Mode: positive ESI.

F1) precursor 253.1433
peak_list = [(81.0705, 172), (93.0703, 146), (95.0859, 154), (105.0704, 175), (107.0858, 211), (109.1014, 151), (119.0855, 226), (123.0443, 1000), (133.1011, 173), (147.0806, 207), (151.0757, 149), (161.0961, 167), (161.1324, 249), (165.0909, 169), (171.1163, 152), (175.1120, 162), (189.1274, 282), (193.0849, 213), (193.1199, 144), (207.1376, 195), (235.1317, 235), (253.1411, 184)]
C14H21O4+; most likely C14H20O4 as [M+H]+. No structure assigned. (p = 0.80). Retention 373 s.
Annotated peaks: 81.0705: C6H9+ loss of C8H12O4; 93.0703: C7H9+ loss of C7H12O4; 95.0859: C7H11+ loss of C7H10O4; 105.0704: C8H9+ loss of C6H12O4; 107.0858: C8H11+ loss of C6H10O4; 109.1014: C8H13+ loss of C6H8O4; 119.0855: C9H11+ loss of C5H10O4; 123.0443: C7H7O2+ loss of C7H14O2; 133.1011: C10H13+ loss of C4H8O4; 147.0806: C10H11O+ loss of C4H10O3; 151.0757: C9H11O2+ loss of C5H10O2; 161.0961: C11H13O+ loss of C3H8O3; 161.1324: C12H17+ loss of C2H4O4; 165.0909: C10H13O2+ loss of C4H8O2; 175.1120: C12H15O+ loss of C2H6O3; 189.1274: C13H17O+ loss of CH2O2 + H2O; 207.1376: C13H19O2+ loss of CH2O2; 253.1411: precursor

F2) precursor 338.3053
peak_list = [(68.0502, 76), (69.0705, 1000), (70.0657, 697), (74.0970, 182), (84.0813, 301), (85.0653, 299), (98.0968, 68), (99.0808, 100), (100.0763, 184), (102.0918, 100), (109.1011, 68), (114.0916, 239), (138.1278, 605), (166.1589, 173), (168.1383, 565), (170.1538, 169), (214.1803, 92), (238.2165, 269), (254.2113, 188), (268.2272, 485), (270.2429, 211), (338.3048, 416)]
The ion is C21H40NO2+. (p = 0.92). Retention 374 s.
Annotated peaks: 68.0502: C4H6N+; 69.0705: C5H9+; 70.0657: C4H8N+; 74.0970: C4H12N+; 84.0813: C5H10N+; 85.0653: C5H9O+; 98.0968: C6H12N+; 99.0808: C6H11O+; 100.0763: C5H10NO+; 102.0918: C5H12NO+; 109.1011: C8H13+; 114.0916: C6H12NO+; 138.1278: C9H16N+; 166.1589: C11H20N+ loss of C10H20O2; 168.1383: C10H18NO+ loss of C11H22O; 170.1538: C10H20NO+ loss of C11H20O; 214.1803: C12H24NO2+ loss of C9H16; 238.2165: C15H28NO+ loss of C6H12O; 254.2113: C15H28NO2+ loss of C6H12; 268.2272: C16H30NO2+ loss of C5H10; 270.2429: C16H32NO2+ loss of C5H8; 338.3048: precursor

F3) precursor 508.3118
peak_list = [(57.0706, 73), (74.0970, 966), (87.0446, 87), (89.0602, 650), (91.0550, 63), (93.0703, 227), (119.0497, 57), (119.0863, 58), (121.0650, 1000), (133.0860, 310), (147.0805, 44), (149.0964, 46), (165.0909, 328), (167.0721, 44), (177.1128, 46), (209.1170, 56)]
The ion is C24H46NO10+. (p = 0.94). Retention 375 s.
Annotated peaks: 57.0706: C4H9+; 87.0446: C4H7O2+; 89.0602: C4H9O2+; 91.0550: C7H7+; 93.0703: C7H9+; 119.0497: C8H7O+; 119.0863: C9H11+; 121.0650: C8H9O+; 133.0860: C6H13O3+; 147.0805: C10H11O+; 149.0964: C10H13O+; 165.0909: C10H13O2+; 177.1128: C8H17O4+; 209.1170: C12H17O3+

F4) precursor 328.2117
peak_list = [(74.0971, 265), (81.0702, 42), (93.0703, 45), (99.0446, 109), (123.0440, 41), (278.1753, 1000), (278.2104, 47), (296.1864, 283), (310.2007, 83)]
The ion is C17H30NO5+. (p = 0.96). Retention 377 s.
Annotated peaks: 74.0971: C4H12N+; 81.0702: C6H9+; 93.0703: C7H9+; 99.0446: C5H7O2+; 123.0440: C7H7O2+; 278.1753: C16H24NO3+ loss of CH6O2; 296.1864: C16H26NO4+ loss of CH4O

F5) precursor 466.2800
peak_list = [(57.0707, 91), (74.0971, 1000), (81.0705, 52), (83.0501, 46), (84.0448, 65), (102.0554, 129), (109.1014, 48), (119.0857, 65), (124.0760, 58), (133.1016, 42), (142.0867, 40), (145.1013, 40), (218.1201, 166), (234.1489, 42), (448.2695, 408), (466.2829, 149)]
Tentative composition C25H40NO7+. (p = 0.67). Retention 377 s.
Annotated peaks: 57.0707: C4H9+; 74.0971: C4H12N+; 81.0705: C6H9+; 83.0501: C5H7O+; 84.0448: C4H6NO+; 102.0554: C4H8NO2+; 109.1014: C8H13+; 119.0857: C9H11+; 124.0760: C7H10NO+; 133.1016: C10H13+; 142.0867: C7H12NO2+; 145.1013: C11H13+; 234.1489: C14H20NO2+; 448.2695: C25H38NO6+ loss of H2O; 466.2829: precursor

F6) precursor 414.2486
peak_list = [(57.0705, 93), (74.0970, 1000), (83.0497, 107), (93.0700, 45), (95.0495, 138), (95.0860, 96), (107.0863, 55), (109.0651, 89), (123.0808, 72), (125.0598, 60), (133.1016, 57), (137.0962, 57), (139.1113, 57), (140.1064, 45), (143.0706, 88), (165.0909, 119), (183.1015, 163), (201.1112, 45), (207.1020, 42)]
The ion is C21H36NO7+. (p = 0.99). Retention 377 s.
Annotated peaks: 57.0705: C4H9+; 74.0970: C4H12N+; 83.0497: C5H7O+; 93.0700: C7H9+; 95.0495: C6H7O+; 95.0860: C7H11+; 107.0863: C8H11+; 109.0651: C7H9O+; 123.0808: C8H11O+; 125.0598: C7H9O2+; 133.1016: C10H13+; 137.0962: C9H13O+; 139.1113: C9H15O+; 140.1064: C8H14NO+; 143.0706: C7H11O3+; 165.0909: C10H13O2+; 183.1015: C10H15O3+; 207.1020: C12H15O3+

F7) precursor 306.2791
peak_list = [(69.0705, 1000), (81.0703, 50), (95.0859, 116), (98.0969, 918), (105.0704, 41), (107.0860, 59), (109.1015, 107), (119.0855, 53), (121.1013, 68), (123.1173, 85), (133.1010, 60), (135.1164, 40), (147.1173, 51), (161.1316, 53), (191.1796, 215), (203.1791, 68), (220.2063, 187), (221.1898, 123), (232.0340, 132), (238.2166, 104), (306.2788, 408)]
The ion is C20H36NO+. (p = 0.99). Retention 378 s.
Annotated peaks: 69.0705: C5H9+; 81.0703: C6H9+; 95.0859: C7H11+; 98.0969: C6H12N+; 105.0704: C8H9+; 107.0860: C8H11+ loss of C12H25NO; 109.1015: C8H13+ loss of C12H23NO; 119.0855: C9H11+ loss of C11H25NO; 121.1013: C9H13+ loss of C11H23NO; 123.1173: C9H15+ loss of C11H21NO; 133.1010: C10H13+ loss of C10H23NO; 135.1164: C10H15+ loss of C10H21NO; 147.1173: C11H15+ loss of C9H21NO; 191.1796: C14H23+ loss of C6H13NO; 203.1791: C15H23+ loss of C5H13NO; 220.2063: C15H26N+ loss of C5H10O; 221.1898: C15H25O+ loss of C5H11N; 238.2166: C15H28NO+ loss of C5H8; 306.2788: precursor

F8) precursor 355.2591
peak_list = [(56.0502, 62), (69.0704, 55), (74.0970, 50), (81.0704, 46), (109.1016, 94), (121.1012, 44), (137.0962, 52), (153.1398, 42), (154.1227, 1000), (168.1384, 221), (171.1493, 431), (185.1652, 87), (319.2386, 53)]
C19H35N2O4+; most likely C19H34N2O4 as [M+H]+. No structure assigned. (p = 0.85). Retention 378 s.
Annotated peaks: 56.0502: C3H6N+; 69.0704: C5H9+; 74.0970: C4H12N+; 81.0704: C6H9+; 109.1016: C8H13+; 121.1012: C9H13+; 137.0962: C9H13O+; 153.1398: C9H17N2+; 154.1227: C9H16NO+; 168.1384: C10H18NO+ loss of C9H17NO3; 171.1493: C9H19N2O+ loss of C10H16O3; 185.1652: C10H21N2O+ loss of C9H14O3; 319.2386: C19H31N2O2+ loss of 2 H2O

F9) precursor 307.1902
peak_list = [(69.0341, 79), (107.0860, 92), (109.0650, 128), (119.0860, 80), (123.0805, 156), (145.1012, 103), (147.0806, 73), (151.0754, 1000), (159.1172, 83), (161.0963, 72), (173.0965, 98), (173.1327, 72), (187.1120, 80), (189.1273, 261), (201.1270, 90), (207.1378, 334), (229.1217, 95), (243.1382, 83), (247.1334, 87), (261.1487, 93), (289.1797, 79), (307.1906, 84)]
The ion is C18H27O4+. (p = 1.00). Retention 380 s.
Annotated peaks: 69.0341: C4H5O+; 107.0860: C8H11+; 109.0650: C7H9O+ loss of C11H18O3; 119.0860: C9H11+ loss of C9H16O4; 123.0805: C8H11O+ loss of C10H16O3; 145.1012: C11H13+ loss of C7H14O4; 147.0806: C10H11O+ loss of C8H16O3; 151.0754: C9H11O2+ loss of C9H16O2; 159.1172: C12H15+ loss of C6H12O4; 161.0963: C11H13O+ loss of C7H14O3; 173.0965: C12H13O+ loss of C6H14O3; 173.1327: C13H17+ loss of C5H10O4; 187.1120: C13H15O+ loss of C5H12O3; 189.1273: C13H17O+ loss of C5H10O3; 207.1378: C13H19O2+ loss of C5H8O2; 243.1382: C16H19O2+ loss of C2H8O2; 247.1334: C15H19O3+ loss of C3H8O; 261.1487: C16H21O3+ loss of C2H6O; 289.1797: C18H25O3+ loss of H2O; 307.1906: precursor

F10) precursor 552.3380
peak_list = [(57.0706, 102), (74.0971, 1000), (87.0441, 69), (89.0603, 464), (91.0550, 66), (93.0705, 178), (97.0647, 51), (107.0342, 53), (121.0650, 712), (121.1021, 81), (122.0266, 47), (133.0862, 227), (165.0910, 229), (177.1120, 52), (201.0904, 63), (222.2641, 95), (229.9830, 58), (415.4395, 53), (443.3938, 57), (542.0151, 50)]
The ion is C26H50NO11+. (p = 0.96). Retention 382 s.
Annotated peaks: 57.0706: C4H9+; 87.0441: C4H7O2+; 89.0603: C4H9O2+; 91.0550: C7H7+; 93.0705: C7H9+; 97.0647: C6H9O+; 107.0342: C3H7O4+; 121.0650: C8H9O+; 121.1021: C9H13+; 133.0862: C6H13O3+; 165.0910: C10H13O2+; 177.1120: C8H17O4+

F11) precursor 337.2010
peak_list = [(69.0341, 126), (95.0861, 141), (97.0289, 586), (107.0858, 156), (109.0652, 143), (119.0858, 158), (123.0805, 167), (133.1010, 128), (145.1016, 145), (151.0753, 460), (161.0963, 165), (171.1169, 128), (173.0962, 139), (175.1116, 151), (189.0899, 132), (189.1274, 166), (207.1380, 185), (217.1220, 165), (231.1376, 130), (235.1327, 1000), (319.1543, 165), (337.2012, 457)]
The ion is C19H29O5+. (p = 1.00). Retention 385 s.
Annotated peaks: 69.0341: C4H5O+; 95.0861: C7H11+; 97.0289: C5H5O2+; 107.0858: C8H11+; 109.0652: C7H9O+; 119.0858: C9H11+; 123.0805: C8H11O+; 133.1010: C10H13+; 145.1016: C11H13+ loss of C8H16O5; 151.0753: C9H11O2+ loss of C10H18O3; 161.0963: C11H13O+ loss of C8H16O4; 171.1169: C13H15+ loss of C6H14O5; 173.0962: C12H13O+ loss of C7H16O4; 175.1116: C12H15O+ loss of C7H14O4; 189.1274: C13H17O+ loss of C6H12O4; 207.1380: C13H19O2+ loss of C6H10O3; 217.1220: C14H17O2+ loss of C5H12O3; 231.1376: C15H19O2+ loss of C4H10O3; 235.1327: C14H19O3+ loss of C5H10O2; 337.2012: precursor

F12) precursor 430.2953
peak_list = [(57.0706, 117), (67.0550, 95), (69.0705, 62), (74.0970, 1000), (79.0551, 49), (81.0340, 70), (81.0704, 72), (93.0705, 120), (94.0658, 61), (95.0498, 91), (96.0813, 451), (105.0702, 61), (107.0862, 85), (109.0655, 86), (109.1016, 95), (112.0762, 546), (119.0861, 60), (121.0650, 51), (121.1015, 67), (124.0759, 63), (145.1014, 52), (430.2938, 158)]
The ion is C26H40NO4+. (p = 0.98). Retention 391 s.
Annotated peaks: 57.0706: C4H9+; 67.0550: C5H7+; 69.0705: C5H9+; 74.0970: C4H12N+; 79.0551: C6H7+; 81.0340: C5H5O+; 81.0704: C6H9+; 93.0705: C7H9+; 94.0658: C6H8N+; 95.0498: C6H7O+; 96.0813: C6H10N+; 105.0702: C8H9+; 107.0862: C8H11+; 109.0655: C7H9O+; 109.1016: C8H13+; 112.0762: C6H10NO+; 119.0861: C9H11+; 121.0650: C8H9O+; 121.1015: C9H13+; 124.0759: C7H10NO+; 145.1014: C11H13+; 430.2938: precursor

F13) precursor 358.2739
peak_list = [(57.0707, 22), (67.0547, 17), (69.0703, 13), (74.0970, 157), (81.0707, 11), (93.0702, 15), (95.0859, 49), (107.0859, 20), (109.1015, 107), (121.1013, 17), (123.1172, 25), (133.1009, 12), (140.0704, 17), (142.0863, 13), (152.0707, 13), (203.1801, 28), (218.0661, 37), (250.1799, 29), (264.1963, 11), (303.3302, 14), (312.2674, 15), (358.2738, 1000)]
The ion is C23H36NO2+. (p = 0.99). Retention 396 s.
Annotated peaks: 57.0707: C4H9+; 67.0547: C5H7+; 69.0703: C5H9+; 74.0970: C4H12N+; 81.0707: C6H9+; 93.0702: C7H9+; 95.0859: C7H11+; 107.0859: C8H11+; 109.1015: C8H13+; 121.1013: C9H13+; 123.1172: C9H15+; 133.1009: C10H13+; 140.0704: C7H10NO2+; 142.0863: C7H12NO2+; 152.0707: C8H10NO2+; 203.1801: C15H23+ loss of C8H13NO2; 250.1799: C15H24NO2+ loss of C8H12; 264.1963: C16H26NO2+ loss of C7H10; 358.2738: precursor

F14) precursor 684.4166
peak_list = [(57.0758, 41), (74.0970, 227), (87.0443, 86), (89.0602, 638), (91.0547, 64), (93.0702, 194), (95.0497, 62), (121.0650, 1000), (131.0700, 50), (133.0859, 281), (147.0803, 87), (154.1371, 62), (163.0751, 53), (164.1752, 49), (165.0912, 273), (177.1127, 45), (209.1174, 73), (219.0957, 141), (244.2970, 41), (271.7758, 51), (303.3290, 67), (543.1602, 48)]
The ion is C32H62NO14+. (p = 0.97). Retention 397 s.
Annotated peaks: 87.0443: C4H7O2+; 89.0602: C4H9O2+; 91.0547: C7H7+; 93.0702: C7H9+; 95.0497: C6H7O+; 121.0650: C8H9O+; 131.0700: C6H11O3+; 133.0859: C6H13O3+; 147.0803: C10H11O+; 163.0751: C10H11O2+; 165.0912: C10H13O2+; 177.1127: C8H17O4+; 209.1174: C12H17O3+

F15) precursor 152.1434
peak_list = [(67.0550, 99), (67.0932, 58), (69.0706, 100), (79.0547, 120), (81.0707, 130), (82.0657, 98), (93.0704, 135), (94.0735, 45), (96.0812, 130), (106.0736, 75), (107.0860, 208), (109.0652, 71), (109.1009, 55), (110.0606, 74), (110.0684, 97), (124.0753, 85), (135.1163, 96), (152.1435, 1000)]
The ion is C10H18N+. (p = 1.00). Retention 405 s.
Annotated peaks: 67.0550: C5H7+ loss of C5H11N; 69.0706: C5H9+ loss of C5H9N; 79.0547: C6H7+ loss of C4H11N; 81.0707: C6H9+ loss of C4H9N; 82.0657: C5H8N+ loss of C5H10; 93.0704: C7H9+ loss of C3H9N; 96.0812: C6H10N+ loss of C4H8; 107.0860: C8H11+ loss of C2H7N; 109.1009: C8H13+ loss of C2H5N; 135.1163: C10H15+ loss of NH3; 152.1435: precursor

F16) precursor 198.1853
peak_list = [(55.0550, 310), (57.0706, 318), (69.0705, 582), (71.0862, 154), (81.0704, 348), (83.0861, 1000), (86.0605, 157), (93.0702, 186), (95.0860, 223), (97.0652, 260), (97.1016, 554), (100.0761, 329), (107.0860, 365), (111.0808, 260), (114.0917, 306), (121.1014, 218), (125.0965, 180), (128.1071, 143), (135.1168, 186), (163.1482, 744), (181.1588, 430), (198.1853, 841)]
The ion is C12H24NO+. (p = 1.00). Retention 406 s.
Annotated peaks: 55.0550: C4H7+ loss of C8H17NO; 57.0706: C4H9+ loss of C8H15NO; 69.0705: C5H9+ loss of C7H15NO; 71.0862: C5H11+ loss of C7H13NO; 81.0704: C6H9+ loss of C6H15NO; 83.0861: C6H11+ loss of C6H13NO; 86.0605: C4H8NO+ loss of C8H16; 93.0702: C7H9+ loss of C5H15NO; 95.0860: C7H11+ loss of C5H13NO; 97.0652: C6H9O+ loss of C6H15N; 97.1016: C7H13+ loss of C5H11NO; 100.0761: C5H10NO+ loss of C7H14; 107.0860: C8H11+ loss of C4H13NO; 111.0808: C7H11O+ loss of C5H13N; 114.0917: C6H12NO+ loss of C6H12; 121.1014: C9H13+ loss of C3H11NO; 125.0965: C8H13O+ loss of C4H11N; 128.1071: C7H14NO+ loss of C5H10; 135.1168: C10H15+ loss of C2H9NO; 163.1482: C12H19+ loss of H2O + NH3; 181.1588: C12H21O+ loss of NH3; 198.1853: precursor

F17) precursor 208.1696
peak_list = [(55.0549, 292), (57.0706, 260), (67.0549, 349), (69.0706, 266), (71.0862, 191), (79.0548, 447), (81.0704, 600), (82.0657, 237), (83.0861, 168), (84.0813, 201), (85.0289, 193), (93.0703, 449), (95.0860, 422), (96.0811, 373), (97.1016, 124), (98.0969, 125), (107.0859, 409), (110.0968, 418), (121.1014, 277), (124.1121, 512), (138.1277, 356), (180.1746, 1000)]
The ion is C13H22NO+. (p = 0.97). Retention 406 s.
Annotated peaks: 55.0549: C4H7+ loss of C9H15NO; 57.0706: C4H9+ loss of C9H13NO; 67.0549: C5H7+ loss of C8H15NO; 69.0706: C5H9+ loss of C8H13NO; 71.0862: C5H11+ loss of C8H11NO; 79.0548: C6H7+ loss of C7H15NO; 81.0704: C6H9+ loss of C7H13NO; 82.0657: C5H8N+ loss of C8H14O; 83.0861: C6H11+ loss of C7H11NO; 84.0813: C5H10N+ loss of C8H12O; 93.0703: C7H9+ loss of C6H13NO; 95.0860: C7H11+ loss of C6H11NO; 96.0811: C6H10N+ loss of C7H12O; 97.1016: C7H13+ loss of C6H9NO; 98.0969: C6H12N+ loss of C7H10O; 107.0859: C8H11+ loss of C5H11NO; 110.0968: C7H12N+ loss of C6H10O; 121.1014: C9H13+ loss of C4H9NO; 124.1121: C8H14N+ loss of C5H8O; 138.1277: C9H16N+ loss of C4H6O; 180.1746: C12H22N+ loss of CO

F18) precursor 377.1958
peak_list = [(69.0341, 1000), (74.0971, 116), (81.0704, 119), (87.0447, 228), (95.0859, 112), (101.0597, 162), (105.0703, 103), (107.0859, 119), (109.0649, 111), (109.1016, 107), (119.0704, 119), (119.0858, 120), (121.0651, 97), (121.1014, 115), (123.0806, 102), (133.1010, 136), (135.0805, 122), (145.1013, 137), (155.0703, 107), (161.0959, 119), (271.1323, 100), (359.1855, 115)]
The ion is C21H29O6+. (p = 1.00). Retention 407 s.
Annotated peaks: 69.0341: C4H5O+; 81.0704: C6H9+; 87.0447: C4H7O2+; 95.0859: C7H11+; 101.0597: C5H9O2+; 105.0703: C8H9+; 107.0859: C8H11+; 109.0649: C7H9O+; 109.1016: C8H13+; 119.0704: C5H11O3+; 119.0858: C9H11+; 121.0651: C8H9O+; 121.1014: C9H13+; 123.0806: C8H11O+; 133.1010: C10H13+; 135.0805: C9H11O+; 145.1013: C11H13+; 155.0703: C8H11O3+; 161.0959: C11H13O+; 359.1855: C21H27O5+ loss of H2O

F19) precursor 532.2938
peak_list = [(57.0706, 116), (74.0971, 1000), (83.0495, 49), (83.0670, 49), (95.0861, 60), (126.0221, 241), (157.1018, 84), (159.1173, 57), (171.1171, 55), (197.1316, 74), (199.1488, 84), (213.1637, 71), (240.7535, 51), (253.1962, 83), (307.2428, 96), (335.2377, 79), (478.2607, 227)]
C26H46NO8S+; most likely C26H45NO8S as [M+H]+. No structure assigned. Class: Steroids and steroid derivatives. (p = 0.97). Retention 410 s.
Annotated peaks: 57.0706: C4H9+; 74.0971: C4H12N+; 83.0495: C5H7O+; 95.0861: C7H11+; 126.0221: C2H8NO3S+; 157.1018: C12H13+; 159.1173: C12H15+; 171.1171: C13H15+; 199.1488: C15H19+; 213.1637: C16H21+; 253.1962: C19H25+; 307.2428: C23H31+; 335.2377: C24H31O+ loss of C2H15NO7S

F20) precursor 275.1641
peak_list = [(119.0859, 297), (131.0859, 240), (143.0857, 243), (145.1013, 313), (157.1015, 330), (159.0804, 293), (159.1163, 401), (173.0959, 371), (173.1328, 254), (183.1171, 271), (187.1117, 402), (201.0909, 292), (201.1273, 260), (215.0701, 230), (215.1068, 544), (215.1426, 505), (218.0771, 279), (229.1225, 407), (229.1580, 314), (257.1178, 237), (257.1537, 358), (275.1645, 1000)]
The ion is C17H23O3+. (p = 1.00). Retention 411 s.
Annotated peaks: 119.0859: C9H11+ loss of C8H12O3; 131.0859: C10H11+ loss of C7H12O3; 143.0857: C11H11+ loss of C6H12O3; 145.1013: C11H13+ loss of C6H10O3; 157.1015: C12H13+ loss of C5H10O3; 159.0804: C11H11O+ loss of C6H12O2; 173.0959: C12H13O+ loss of C5H10O2; 173.1328: C13H17+ loss of C4H6O3; 183.1171: C14H15+ loss of C3H8O3; 187.1117: C13H15O+ loss of C4H8O2; 201.0909: C13H13O2+ loss of C4H10O; 201.1273: C14H17O+ loss of C3H6O2; 215.1068: C14H15O2+ loss of C3H8O; 229.1225: C15H17O2+ loss of C2H6O; 257.1537: C17H21O2+ loss of H2O; 275.1645: precursor

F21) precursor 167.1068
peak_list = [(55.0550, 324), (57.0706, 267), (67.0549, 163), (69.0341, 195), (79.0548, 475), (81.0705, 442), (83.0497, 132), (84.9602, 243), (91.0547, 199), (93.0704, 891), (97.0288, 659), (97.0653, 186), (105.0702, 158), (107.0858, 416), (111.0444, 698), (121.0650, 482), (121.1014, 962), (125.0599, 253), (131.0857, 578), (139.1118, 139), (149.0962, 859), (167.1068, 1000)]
The ion is C10H15O2+. (p = 0.99). Retention 413 s.
Annotated peaks: 55.0550: C4H7+ loss of C6H8O2; 57.0706: C4H9+ loss of C6H6O2; 67.0549: C5H7+ loss of C5H8O2; 69.0341: C4H5O+ loss of C6H10O; 79.0548: C6H7+ loss of C4H8O2; 81.0705: C6H9+ loss of C4H6O2; 83.0497: C5H7O+ loss of C5H8O; 91.0547: C7H7+ loss of C3H8O2; 93.0704: C7H9+ loss of C3H6O2; 97.0288: C5H5O2+ loss of C5H10; 97.0653: C6H9O+ loss of C4H6O; 105.0702: C8H9+ loss of C2H6O2; 107.0858: C8H11+ loss of C2H4O2; 111.0444: C6H7O2+ loss of C4H8; 121.0650: C8H9O+ loss of C2H6O; 121.1014: C9H13+ loss of CH2O2; 125.0599: C7H9O2+ loss of C3H6; 131.0857: C10H11+ loss of 2 H2O; 139.1118: C9H15O+ loss of CO; 149.0962: C10H13O+ loss of H2O; 167.1068: precursor

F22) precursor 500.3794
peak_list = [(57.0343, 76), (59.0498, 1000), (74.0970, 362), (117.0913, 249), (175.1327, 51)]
The ion is C24H54NO9+. (p = 0.97). Retention 416 s.
Annotated peaks: 57.0343: C3H5O+; 59.0498: C3H7O+; 117.0913: C6H13O2+; 175.1327: C9H19O3+

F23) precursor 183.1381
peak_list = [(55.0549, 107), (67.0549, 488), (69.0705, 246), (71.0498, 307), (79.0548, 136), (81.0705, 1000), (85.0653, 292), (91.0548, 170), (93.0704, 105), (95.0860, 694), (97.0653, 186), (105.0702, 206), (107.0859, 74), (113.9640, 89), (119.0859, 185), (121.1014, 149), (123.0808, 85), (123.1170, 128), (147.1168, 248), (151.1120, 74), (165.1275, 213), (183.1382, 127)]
C11H19O2+; most likely C11H18O2 as [M+H]+. No structure assigned. (p = 0.74). Retention 416 s.
Annotated peaks: 55.0549: C4H7+ loss of C7H12O2; 67.0549: C5H7+ loss of C6H12O2; 69.0705: C5H9+ loss of C6H10O2; 71.0498: C4H7O+ loss of C7H12O; 79.0548: C6H7+ loss of C5H12O2; 81.0705: C6H9+ loss of C5H10O2; 85.0653: C5H9O+ loss of C6H10O; 91.0548: C7H7+ loss of C4H12O2; 93.0704: C7H9+ loss of C4H10O2; 95.0860: C7H11+ loss of C4H8O2; 97.0653: C6H9O+ loss of C5H10O; 105.0702: C8H9+ loss of C3H10O2; 107.0859: C8H11+ loss of C3H8O2; 119.0859: C9H11+ loss of C2H8O2; 121.1014: C9H13+ loss of C2H6O2; 123.0808: C8H11O+ loss of C3H8O; 123.1170: C9H15+ loss of C2H4O2; 147.1168: C11H15+ loss of 2 H2O; 151.1120: C10H15O+ loss of CH4O; 165.1275: C11H17O+ loss of H2O; 183.1382: precursor

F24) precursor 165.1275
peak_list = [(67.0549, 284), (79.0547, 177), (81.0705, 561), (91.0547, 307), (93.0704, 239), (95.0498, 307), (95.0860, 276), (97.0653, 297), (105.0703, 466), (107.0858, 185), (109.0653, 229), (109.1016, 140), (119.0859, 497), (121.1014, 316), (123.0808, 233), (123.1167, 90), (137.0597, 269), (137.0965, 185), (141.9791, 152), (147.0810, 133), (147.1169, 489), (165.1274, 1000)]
The ion is C11H17O+. (p = 1.00) Possibly an in-source product of F23. Retention 417 s.
Annotated peaks: 67.0549: C5H7+ loss of C6H10O; 79.0547: C6H7+ loss of C5H10O; 81.0705: C6H9+ loss of C5H8O; 91.0547: C7H7+ loss of C4H10O; 93.0704: C7H9+ loss of C4H8O; 95.0498: C6H7O+ loss of C5H10; 95.0860: C7H11+ loss of C4H6O; 97.0653: C6H9O+ loss of C5H8; 105.0703: C8H9+ loss of C3H8O; 107.0858: C8H11+ loss of C3H6O; 109.0653: C7H9O+ loss of C4H8; 109.1016: C8H13+ loss of C3H4O; 119.0859: C9H11+ loss of C2H6O; 121.1014: C9H13+ loss of C2H4O; 123.0808: C8H11O+ loss of C3H6; 123.1167: C9H15+ loss of C2H2O; 137.0965: C9H13O+ loss of C2H4; 147.1169: C11H15+ loss of H2O; 165.1274: precursor

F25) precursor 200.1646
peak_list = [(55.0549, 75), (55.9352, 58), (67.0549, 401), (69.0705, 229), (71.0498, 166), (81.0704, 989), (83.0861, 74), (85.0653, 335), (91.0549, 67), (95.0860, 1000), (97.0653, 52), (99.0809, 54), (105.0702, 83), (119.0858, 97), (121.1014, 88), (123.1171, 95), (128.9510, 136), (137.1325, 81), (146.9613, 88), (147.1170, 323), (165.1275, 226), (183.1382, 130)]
The ion is C11H22NO2+. (p = 0.96). Retention 417 s.
Annotated peaks: 55.0549: C4H7+ loss of C7H15NO2; 67.0549: C5H7+ loss of C6H15NO2; 69.0705: C5H9+ loss of C6H13NO2; 71.0498: C4H7O+ loss of C7H15NO; 81.0704: C6H9+ loss of C5H13NO2; 83.0861: C6H11+ loss of C5H11NO2; 85.0653: C5H9O+ loss of C6H13NO; 91.0549: C7H7+ loss of C4H15NO2; 95.0860: C7H11+ loss of C4H11NO2; 97.0653: C6H9O+ loss of C5H13NO; 99.0809: C6H11O+ loss of C5H11NO; 105.0702: C8H9+ loss of C3H13NO2; 119.0858: C9H11+ loss of C2H11NO2; 121.1014: C9H13+ loss of C2H9NO2; 123.1171: C9H15+ loss of C2H7NO2; 137.1325: C10H17+ loss of CH5NO2; 147.1170: C11H15+ loss of 2 H2O + NH3; 165.1275: C11H17O+ loss of H2O + NH3; 183.1382: C11H19O2+ loss of NH3

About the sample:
Source given for the study: environmental samples
Acquired on: Q Exactive HF
Preparation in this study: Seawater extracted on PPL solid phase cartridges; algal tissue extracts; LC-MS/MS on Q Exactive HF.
Sample metadata: water position: Mid_water; setting: kelp forest site 2; material: seawater dissolved organic matter; extract: PPL solid phase extraction
Title: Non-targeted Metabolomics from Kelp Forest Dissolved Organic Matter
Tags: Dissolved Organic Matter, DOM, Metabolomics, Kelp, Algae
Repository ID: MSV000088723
